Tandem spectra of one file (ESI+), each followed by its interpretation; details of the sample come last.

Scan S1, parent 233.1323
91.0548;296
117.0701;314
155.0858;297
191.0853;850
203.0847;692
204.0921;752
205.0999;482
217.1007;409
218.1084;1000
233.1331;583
Ion formula C18H17+; adduct and structure open. Class: Dibenzocycloheptenes. Confidence 1.00. Eluted at 5.1 min.
Annotated peaks: 91.0548: C7H7+; 117.0701: C9H9+; 155.0858: C12H11+ (C6H6 lost); 191.0853: C15H11+ (C3H6 lost); 203.0847: C16H11+ (C2H6 lost); 204.0921: C16H12+•; 205.0999: C16H13+ (C2H4 lost); 217.1007: C17H13+ (CH4 lost); 218.1084: C17H14+•; 233.1331: precursor

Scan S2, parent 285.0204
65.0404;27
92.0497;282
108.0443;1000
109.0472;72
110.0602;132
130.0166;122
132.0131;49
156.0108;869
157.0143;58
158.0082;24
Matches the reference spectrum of Sulfachloropyridazine. Formula C10H9ClN4O2S, ion [M+H]+, structure Nc1ccc(S(=O)(=O)Nc2ccc(Cl)nn2)cc1. (Benzenoids > Benzene and substituted derivatives). Eluted at 3.3 min.
Annotated peaks: 92.0497: C6H6N+ (piece *c1ccc(N)cc1); 108.0443: C6H6NO+; 110.0602: C6H8NO+; 130.0166: C4H5ClN3+ (piece *Nc1ccc(Cl)nn1); 156.0108: C6H6NO2S+ (piece *S(=O)(=O)c1ccc(N)cc1)

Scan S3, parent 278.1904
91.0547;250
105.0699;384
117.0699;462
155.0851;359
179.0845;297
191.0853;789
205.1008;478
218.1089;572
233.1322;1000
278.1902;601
C20H23N, seen as [M+H]+. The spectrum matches Amitriptyline, CN(C)CCC=C1c2ccccc2CCc2ccccc21 (MSI level 2). (Dibenzocycloheptenes). Eluted at 5.1 min.
Annotated peaks: 91.0547: C7H7+ benzyl/tropylium; 105.0699: C8H9+; 117.0699: C9H9+; 155.0851: C12H11+; 179.0845: C14H11+ (C6H13N lost); 191.0853: C15H11+ (C5H13N lost); 205.1008: C16H13+ (piece *C=C1c2ccccc2CCc2ccccc21); 218.1089: C17H14+•; 233.1322: C18H17+ (C2H7N lost); 278.1902: precursor

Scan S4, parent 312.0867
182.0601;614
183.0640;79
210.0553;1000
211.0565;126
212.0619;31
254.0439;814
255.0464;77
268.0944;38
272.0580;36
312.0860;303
Best ion formula, uncertain: C17H14NO5+. Confidence 0.62. Eluted at 0.5 min.
Annotated peaks: 182.0601: C12H8NO+; 210.0553: C13H8NO2+; 254.0439: C14H8NO4+ (C3H6O lost); 312.0860: precursor
Ranked candidates for C17H13NO5 [M+H]+: CC1(C)OC(=O)C(=Cc2cc3[nH]c4ccccc4c3o2)C(=O)O1 (in silico): 13%; other: 87%

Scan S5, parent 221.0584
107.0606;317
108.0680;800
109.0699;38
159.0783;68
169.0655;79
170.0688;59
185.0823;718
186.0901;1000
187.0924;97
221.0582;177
Ion C10H10ClN4+, likely [M+H]+ of C10H9ClN4; structure open. Confidence 0.96. Eluted at 0.6 min.
Annotated peaks: 107.0606: C6H7N2+; 108.0680: C6H8N2+•; 185.0823: C10H9N4+ (HCl lost); 186.0901: C10H10N4+•; 221.0582: precursor
Ranked candidates for C10H9ClN4 [M+H]+: 4-N-(6-chloropyridazin-3-yl)benzene-1,4-diamine, Nc1ccc(Nc2ccc(Cl)nn2)cc1: 29%; 4-N-(5-chloropyrimidin-2-yl)benzene-1,4-diamine, Nc1ccc(Nc2ncc(Cl)cn2)cc1: 4%; Nc1ccc(Nc2nccc(Cl)n2)cc1 (in silico): 3%; other: 64%

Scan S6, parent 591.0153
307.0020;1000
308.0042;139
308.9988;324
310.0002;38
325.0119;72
Ion formula C20H18Cl2N8NaO4S2+; adduct and structure open. Class: Benzene and substituted derivatives. Confidence 0.97. Eluted at 3.4 min.

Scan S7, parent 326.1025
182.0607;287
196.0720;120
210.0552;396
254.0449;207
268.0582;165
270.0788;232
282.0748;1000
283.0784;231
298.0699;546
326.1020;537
Ion formula C18H16NO5+; adduct and structure open. Confidence 0.95. Eluted at 3.3 min.
Annotated peaks: 182.0607: C12H8NO+; 196.0720: C10H12O4+•; 210.0552: C13H8NO2+; 254.0449: C14H8NO4+ (C4H8O lost); 282.0748: C16H12NO4+ (C2H4O lost); 298.0699: C16H12NO5+ (C2H4 lost); 326.1020: precursor

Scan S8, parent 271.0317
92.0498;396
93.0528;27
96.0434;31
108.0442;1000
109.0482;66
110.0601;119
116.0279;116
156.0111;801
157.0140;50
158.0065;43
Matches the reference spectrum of sulfamethizole. Formula C9H10N4O2S2, ion [M+H]+, structure O=S(=O)(Nc1nnc(C)s1)c1ccc(N)cc1. Stereochemistry is not determined. Compound class: Benzenoids > Benzene and substituted derivatives. Eluted at 2.7 min.
Annotated peaks: 92.0498: C6H6N+ (piece *c1ccc(N)cc1); 108.0442: C6H6NO+; 110.0601: C6H8NO+; 116.0279: C3H6N3S+; 156.0111: C6H6NO2S+ (piece *S(=O)(=O)c1ccc(N)cc1)

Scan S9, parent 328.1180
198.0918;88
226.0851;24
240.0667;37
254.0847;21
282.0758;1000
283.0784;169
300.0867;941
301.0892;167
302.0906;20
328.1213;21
Ion C18H18NO5+, likely [M+H]+ of C18H17NO5; structure open. Confidence 0.94. Eluted at 5.1 min.
Annotated peaks: 198.0918: C13H12NO+; 282.0758: C16H12NO4+ (C2H6O lost); 300.0867: C16H14NO5+ (C2H4 lost); 328.1213: precursor

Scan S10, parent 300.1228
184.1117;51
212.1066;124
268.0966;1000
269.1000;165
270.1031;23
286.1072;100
Ion C17H18NO4+, likely [M+H]+ of C17H17NO4; structure open. Class: Coumarins and derivatives. Confidence 1.00. Eluted at 5.7 min.
Annotated peaks: 184.1117: C13H14N+; 212.1066: C14H14NO+ (C3H4O3 lost); 268.0966: C16H14NO3+ (CH4O lost); 286.1072: C16H16NO4+ (CH2 lost)
Ranked candidates for C17H17NO4 [M+H]+: COC(=O)c1cc2cc3c4c(c2oc1=O)CCCN4CCC3 (in silico): 20%; other: 80%

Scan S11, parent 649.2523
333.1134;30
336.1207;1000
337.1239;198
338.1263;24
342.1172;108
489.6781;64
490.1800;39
Ion formula C36H38N2NaO8+; adduct and structure open. Confidence 0.91. Eluted at 6.1 min.
Annotated peaks: 336.1207: C18H19NNaO4+

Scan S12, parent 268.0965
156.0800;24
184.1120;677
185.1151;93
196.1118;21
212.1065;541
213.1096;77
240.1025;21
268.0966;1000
Ion formula C16H14NO3+; adduct and structure open. Class: Coumarins and derivatives. May be an in-source fragment. Confidence 0.99. Eluted at 6.1 min.
Annotated peaks: 184.1120: C13H14N+ (C3O3 lost); 212.1065: C14H14NO+ (C2O2 lost); 268.0966: precursor

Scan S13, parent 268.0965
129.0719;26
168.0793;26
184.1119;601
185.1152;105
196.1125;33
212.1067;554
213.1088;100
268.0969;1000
Ion formula C16H14NO3+; adduct and structure open. Class: Coumarins and derivatives. Confidence 0.99. Eluted at 5.7 min.
Annotated peaks: 184.1119: C13H14N+ (C3O3 lost); 196.1125: C14H14N+ (C2O3 lost); 212.1067: C14H14NO+ (C2O2 lost); 268.0969: precursor
Ranked candidates for C16H15NO4 [M+H-H2O]+: Coumarin 343, O=C(O)c1cc2cc3c4c(c2oc1=O)CCCN4CCC3: 30%; other: 70%

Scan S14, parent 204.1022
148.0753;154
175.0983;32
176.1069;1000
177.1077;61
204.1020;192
Ion C12H14NO2+, likely [M+H]+ of C12H13NO2; structure open. Class: Indoles and derivatives. Confidence 0.84. Eluted at 0.6 min.
Annotated peaks: 148.0753: C9H10NO+ (C3H4O lost); 176.1069: C11H14NO+ (CO lost); 204.1020: precursor
Ranked candidates for C12H13NO2 [M+H]+: 1-ethyl-5-hydroxy-2-methylindole-3-carbaldehyde, CCn1c(C)c(C=O)c2cc(O)ccc21: 37%; other: 63%

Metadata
Instrument: maXis
Study design: Untargeted metabolomics survey of fermented liquids, beverages and infant formulas from the Global FoodOmics project, extracted with ethanol. The runs cover many different food types with no treatment design; blanks and standard mixes are included.
Preparation in this study: Standard ethanol extraction; C18 reversed-phase UHPLC, Bruker maXis Impact QTOF, positive polarity LC-MS/MS.
Run type: standard
Material: standard mix
Method: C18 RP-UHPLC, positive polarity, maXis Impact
Title: GFOP - Food - Plate18 fermentedLQ
Tags: Global FoodOmics, GFOP, food, fermented, liquid, beverage
Accession: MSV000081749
